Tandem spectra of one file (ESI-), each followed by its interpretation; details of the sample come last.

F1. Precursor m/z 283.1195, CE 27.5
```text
55.018; 9%
57.033; 12%
59.013; 41%
60.992; 7%
70.043; 8%
72.992; 8%
79.054; 21%
83.049; 10%
95.049; 24%
97.065; 9% C6H9O-
109.065; 18%
125.060; 11%
125.097; 36% C8H13O-
137.097; 15% C9H13O-
159.117; 6%
161.047; 13%
169.087; 39% C9H13O3-
177.128; 100% C12H17O-
193.038; 15%
195.138; 6%
221.118; 28% C13H17O3- (CH2O3 lost)
239.129; 100% C13H19O4- (CO2 lost)
240.132; 7%
241.108; 9%
255.030; 14%
256.037; 8%
265.109; 6% C14H17O5- (H2O lost)
283.119; 82% C14H19O6- precursor
```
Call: Likely formula C14H20O6 ([M-H]-, ion C14H19O6-). Estimated probability 0.99.

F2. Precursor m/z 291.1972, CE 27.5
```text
57.033; 1%
59.013; 2%
71.049; 1%
83.049; 1%
95.049; 1%
109.065; 1%
111.081; 14%
113.096; 1%
137.097; 1% C9H13O-
149.096; 1%
167.107; 2%
177.128; 2% C12H17O-
179.108; 2% C11H15O2-
195.139; 9% C12H19O2- (C6H8O lost)
196.142; 1%
247.207; 3% C17H27O- (CO2 lost)
273.187; 1% C18H25O2- (H2O lost)
291.197; 100% C18H27O3- precursor
```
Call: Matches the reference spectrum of FA 18:4;O: C18H28O3, ion [M-H]-. Belongs to fatty acid. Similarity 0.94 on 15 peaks.

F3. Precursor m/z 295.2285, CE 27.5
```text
57.033; 1%
59.013; 2%
113.096; 2%
179.143; 1%
195.139; 16% C12H19O2-
196.142; 1%
277.218; 17% C18H29O2- (H2O lost)
278.221; 1%
295.228; 100% C18H31O3- precursor
```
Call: Ion formula C18H31O3-; adduct and structure open. Likely class: Fatty Acyls. Estimated probability 1.00.

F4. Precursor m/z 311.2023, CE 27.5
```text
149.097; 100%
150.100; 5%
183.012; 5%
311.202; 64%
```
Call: Unknown.

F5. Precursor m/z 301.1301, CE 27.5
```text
59.013; 81%
135.117; 5% C10H15-
153.128; 45% C10H17O-
197.118; 100% C11H17O3-
198.121; 7%
301.129; 5% C14H21O7- precursor
```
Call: Likely formula C14H22O7 ([M-H]-, ion C14H21O7-). Estimated probability 0.95.

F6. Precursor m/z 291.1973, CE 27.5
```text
148.089; 2%
163.112; 1% C11H15O- from *CC1C=CC(=O)C1CC=CCC
165.128; 20% C11H17O-
166.131; 1%
176.119; 1%
191.144; 1% C13H19O- from *CCCC1C=CC(=O)C1CC=CCC
247.207; 11% C17H27O- (CO2 lost)
248.211; 1%
273.187; 6% C18H25O2- (H2O lost)
291.197; 100% C18H27O3- precursor
```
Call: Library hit: FA 18:4+1O; C18H28O3; [M-H]-; CCC=CCC1C(=O)C=CC1CCCCCCCC(=O)O. A positional isomer or stereoisomer could give the same spectrum. Class: Fatty Acyls. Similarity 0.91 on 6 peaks.

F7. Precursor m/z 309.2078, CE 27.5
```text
69.033; 7%
97.029; 33%
125.096; 5%
137.096; 6%
165.128; 15% C11H17O-
171.102; 14% C9H15O3-
181.123; 4% C11H17O2-
193.123; 4% C12H17O2-
209.118; 6% C12H17O3-
227.130; 7% C12H19O4- (C6H10 lost)
247.208; 12% C17H27O- (CH2O3 lost)
273.186; 5% C18H25O2- (2 H2O lost)
291.197; 100% C18H27O3- (H2O lost)
292.201; 10%
309.208; 68% C18H29O4- precursor
```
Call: Ion formula C18H29O4-; adduct and structure open. Estimated probability 1.00.

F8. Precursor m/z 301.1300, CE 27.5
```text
59.013; 56%
69.034; 10%
71.049; 10%
75.008; 14%
153.128; 54% C10H17O-
197.118; 100% C11H17O3-
198.122; 5%
241.109; 10% C12H17O5- (C2H4O2 lost)
259.119; 17% C12H19O6- (C2H2O lost)
301.129; 13% C14H21O7- precursor
```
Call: Ion formula C14H21O7-; adduct and structure open. Estimated probability 0.95.

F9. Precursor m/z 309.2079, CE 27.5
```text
59.013; 5%
81.033; 5%
83.013; 7%
83.049; 5%
97.065; 4%
125.096; 11%
139.112; 10%
163.112; 7%
165.128; 15% C11H17O-
167.107; 7% C10H15O2-
171.103; 5% C9H15O3-
181.123; 5%
193.159; 5% C13H21O-
209.118; 57% C12H17O3-
210.122; 4%
247.207; 13% C17H27O- (CH2O3 lost)
273.186; 4% C18H25O2- (2 H2O lost)
291.197; 100% C18H27O3- (H2O lost)
292.201; 8%
309.207; 40% C18H29O4- precursor
```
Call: Ion formula C18H29O4-; adduct and structure open. Likely class: Fatty Acyls. Estimated probability 1.00.

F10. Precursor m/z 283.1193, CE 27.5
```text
55.018; 10%
57.033; 9%
59.013; 9%
60.992; 7%
79.054; 22%
95.049; 31%
97.065; 11%
99.044; 5%
109.065; 7%
125.060; 10%
125.096; 35%
137.097; 12%
151.076; 5% C9H11O2-
159.118; 5% C12H15-
169.086; 35% C9H13O3-
177.128; 100% C12H17O-
178.132; 6%
195.139; 4% C12H19O2- (C2O4 lost)
221.118; 24% C13H17O3- (CH2O3 lost)
239.129; 54% C13H19O4- (CO2 lost)
265.108; 7% C14H17O5- (H2O lost)
283.119; 49% C14H19O6- precursor
```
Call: Likely formula C14H20O6 ([M-H]-, ion C14H19O6-). Estimated probability 0.99.

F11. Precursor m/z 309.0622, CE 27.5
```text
121.029; 5%
134.037; 36%
136.052; 5%
147.044; 6%
149.060; 79%
150.063; 6%
162.068; 6%
163.039; 7%
191.035; 24% C10H7O4-
205.050; 5% C11H9O4-
206.058; 100% C11H10O4-•
207.063; 5%
221.082; 96% C12H13O4- (C2O4 lost)
222.085; 6%
```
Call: Likely formula C14H14O8 ([M-H]-, ion C14H13O8-). Estimated probability 0.98.

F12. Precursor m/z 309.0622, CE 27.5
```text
59.013; 6%
121.029; 9%
134.037; 58% C8H6O2-•
136.052; 11% C8H8O2-•
147.044; 4%
149.060; 100% C9H9O2-
150.063; 4%
163.039; 13%
168.042; 4%
191.035; 32% C10H7O4-
205.051; 4% C11H9O4-
206.058; 85% C11H10O4-•
207.062; 7%
221.082; 83% C12H13O4- (C2O4 lost)
222.085; 5%
```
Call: Likely formula C14H14O8 ([M-H]-, ion C14H13O8-). Estimated probability 0.98.

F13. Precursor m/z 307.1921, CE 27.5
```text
57.033; 5%
59.013; 8%
69.999; 9%
81.034; 7%
83.013; 7%
95.049; 5%
97.029; 7%
97.065; 7%
123.045; 9% C7H7O2-
123.081; 5%
125.096; 18%
135.081; 5%
137.097; 11% C9H13O-
163.112; 16%
181.123; 6% C11H17O2-
185.118; 19% C10H17O3-
191.144; 22% C13H19O-
207.103; 8% C12H15O3-
209.118; 37% C12H17O3- (C6H10O lost)
225.113; 6% C12H17O4- (C6H10 lost)
245.191; 48% C17H25O- (CH2O3 lost)
271.171; 5% C18H23O2- (2 H2O lost)
289.182; 100% C18H25O3- (H2O lost)
290.185; 6%
307.192; 60% C18H27O4- precursor
```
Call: Ion formula C18H27O4-; adduct and structure open. Estimated probability 1.00.

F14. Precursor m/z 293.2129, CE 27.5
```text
89.019; 1%
111.081; 1%
195.139; 14% C12H19O2- (C6H10O lost)
196.145; 2%
205.122; 1%
223.134; 11% C13H19O3- (C5H10 lost)
228.136; 2%
256.132; 5%
275.202; 8% C18H27O2- (H2O lost)
293.213; 100% C18H29O3- precursor
```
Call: Ion formula C18H29O3-; adduct and structure open. Likely class: Fatty Acyls. Estimated probability 1.00.

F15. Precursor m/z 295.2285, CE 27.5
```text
59.013; 7%
70.093; 2%
71.013; 1%
113.096; 3%
183.139; 3%
195.139; 24% C12H19O2-
196.141; 1%
277.218; 22% C18H29O2- (H2O lost)
278.221; 1%
295.228; 100% C18H31O3- precursor
```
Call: Lipid FA 18:2;O (C18H32O3, [M-H]-), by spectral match. Compound class: fatty acid. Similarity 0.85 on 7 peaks.

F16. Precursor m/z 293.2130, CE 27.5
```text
59.013; 6%
71.013; 3%
89.023; 2%
151.112; 2% C10H15O-
161.045; 2%
169.123; 2% C10H17O2-
193.160; 2% C13H21O-
197.118; 33% C11H17O3- (C7H12 lost)
198.122; 1%
220.147; 3%
221.155; 6% C14H21O2- (C4H8O lost)
231.211; 1% C17H27- (CH2O3 lost)
236.105; 4%
249.187; 2% C16H25O2- (C2H4O lost)
275.202; 22% C18H27O2- (H2O lost)
276.206; 2%
293.213; 100% C18H29O3- precursor
```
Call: Ion formula C18H29O3-; adduct and structure open. Likely class: Fatty Acyls. Estimated probability 1.00.

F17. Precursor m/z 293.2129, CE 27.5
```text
59.013; 5%
121.101; 42%
171.102; 75% C9H15O3-
231.212; 5% C17H27- (CH2O3 lost)
275.202; 100% C18H27O2- (H2O lost)
276.206; 9%
293.213; 67% C18H29O3- precursor
```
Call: C18H30O3, seen as [M-H]-: FA 18:3;O. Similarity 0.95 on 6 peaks.

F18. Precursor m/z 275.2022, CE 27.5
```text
59.013; 5%
71.013; 1%
83.049; 1%
177.165; 2% C13H21- (C5H6O2 lost)
231.212; 8% C17H27- (CO2 lost)
232.215; 1%
257.192; 1% C18H25O- (H2O lost)
275.202; 100% C18H27O2- precursor
```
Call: Ion formula C18H27O2-; adduct and structure open. Estimated probability 1.00.

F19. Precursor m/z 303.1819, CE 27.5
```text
167.144; 32% C11H19O-
211.134; 34% C12H19O3- (C3H8O3 lost)
229.145; 100% C12H21O4- (C3H6O2 lost)
230.148; 6%
303.182; 35% C15H27O6- precursor
```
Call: Ion formula C15H27O6-; adduct and structure open. Estimated probability 1.00.

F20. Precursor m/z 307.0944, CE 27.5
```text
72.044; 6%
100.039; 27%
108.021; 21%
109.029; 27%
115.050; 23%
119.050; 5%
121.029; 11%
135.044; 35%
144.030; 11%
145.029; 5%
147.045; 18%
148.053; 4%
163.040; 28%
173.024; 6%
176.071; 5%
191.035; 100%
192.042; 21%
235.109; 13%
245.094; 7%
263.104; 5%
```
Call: Unassigned.

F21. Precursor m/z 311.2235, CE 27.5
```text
57.033; 2%
59.013; 7%
99.081; 1%
113.096; 3%
129.092; 3% C7H13O2-
139.112; 4% C9H15O-
149.060; 2%
171.102; 8%
181.123; 2%
183.138; 2%
185.118; 2%
193.123; 2% C12H17O2-
195.138; 2%
197.118; 3% C11H17O3-
211.134; 9% C12H19O3-
249.223; 2% C17H29O- (CH2O3 lost)
293.213; 36% C18H29O3- (H2O lost)
294.216; 3%
311.223; 100% C18H31O4- precursor
```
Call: Ion formula C18H31O4-; adduct and structure open. Likely class: Fatty Acyls. Estimated probability 1.00.

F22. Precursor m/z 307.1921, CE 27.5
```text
57.033; 7%
59.013; 9%
81.033; 5%
83.013; 9%
83.049; 6%
95.049; 5%
97.029; 7%
97.065; 11%
123.044; 10%
125.096; 19%
137.096; 15%
163.112; 21% C11H15O-
165.128; 6% C11H17O-
181.123; 4% C11H17O2-
185.118; 24% C10H17O3-
191.144; 22% C13H19O-
207.102; 12% C12H15O3-
209.118; 53% C12H17O3- (C6H10O lost)
225.113; 13% C12H17O4- (C6H10 lost)
245.191; 47% C17H25O- (CH2O3 lost)
263.202; 20% C17H27O2- (CO2 lost)
271.171; 6% C18H23O2- (2 H2O lost)
289.182; 100% C18H25O3- (H2O lost)
290.185; 9%
307.192; 56% C18H27O4- precursor
```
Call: Ion formula C18H27O4-; adduct and structure open. Estimated probability 1.00.

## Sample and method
Study organism: Causonis japonica
Acquired on: Q Exactive
Study: Reference metabolome of Causonis japonica, several tissues, redundant spectra removed
